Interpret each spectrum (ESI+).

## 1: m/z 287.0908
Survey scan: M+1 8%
strong (>30%): 183.029 [C8H7O5+] 287.091 [precursor]
medium (5-30%): 131.049 [C9H7O+] 184.032
weak (<5%): 112.051 114.055 136.062 186.016 209.093 237.163
ID: C16H15O5+; most likely C16H14O5 as [M+H]+. No structure assigned. RT = 4.5 min Collision energy 30.

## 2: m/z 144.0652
strong (>30%): 84.960 98.060 [C5H8NO+ (CH2O2 lost)] 99.044 [C5H7O2+ (CH3NO lost)]
medium (5-30%): 70.066 [C4H8N+ (C2H2O3 lost)] 71.050 [C4H7O+ (C2H3NO2 lost)] 85.029 [C4H5O2+ (C2H5NO lost)] 98.097 125.023 127.039 [C6H7O3+ (NH3 lost)] 144.065 [precursor]
ID: The ion is C6H10NO3+. RT = 4.5 min Collision energy 30.

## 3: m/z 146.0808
strong (>30%): 99.044 [C5H7O2+ (CH5NO lost)]
medium (5-30%): 71.050 [C4H7O+ (C2H5NO2 lost)] 81.034 [C5H5O+ (CH7NO2 lost)] 84.081 [C5H10N+ (CH2O3 lost)] 100.048 100.076 [C5H10NO+ (CH2O2 lost)] 118.065 127.039 128.951 146.081 [precursor]
ID: The ion is C6H12NO3+. RT = 4.4 min Collision energy 30.

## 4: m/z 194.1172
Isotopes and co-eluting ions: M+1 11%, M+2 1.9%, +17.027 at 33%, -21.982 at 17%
strong (>30%): 194.117 [precursor]
medium (5-30%): 58.066 [C3H8N+] 134.081 135.044 [C8H7O2+ (C3H9N lost)] 177.054
weak (<5%): 120.081 [C8H10N+ (C3H6O2 lost)] 133.028 145.028 149.059 [C9H9O2+ (C2H7N lost)] 170.973
ID: The ion is C11H16NO2+. RT = 4.5 min Collision energy 30.

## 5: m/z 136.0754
strong (>30%): 81.070 [C6H9+ (C2HNO lost)] 90.948 91.055 [C7H7+ (CH3NO lost)] 95.086 107.086 136.075 [precursor]
medium (5-30%): 93.070 [C7H9+ (HNCO lost)] 107.049 [C7H7O+ (CH3N lost)] 109.065 [C7H9O+ (HCN lost)] 110.035
ID: The ion is C8H10NO+. RT = 4.5 min Collision energy 30.

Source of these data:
Organism: Mus musculus
Acquired on: Thermo Q Exactive Orbitrap
Material: kidney
Time: day 21 after surgery
Strain: C57BL/6
Treatment: unilateral ischemia-reperfusion (UIR)
Method: positive mode
Run details: chromatography: Reversed phase; ACQUITY UPLC® HSS T3 column
Data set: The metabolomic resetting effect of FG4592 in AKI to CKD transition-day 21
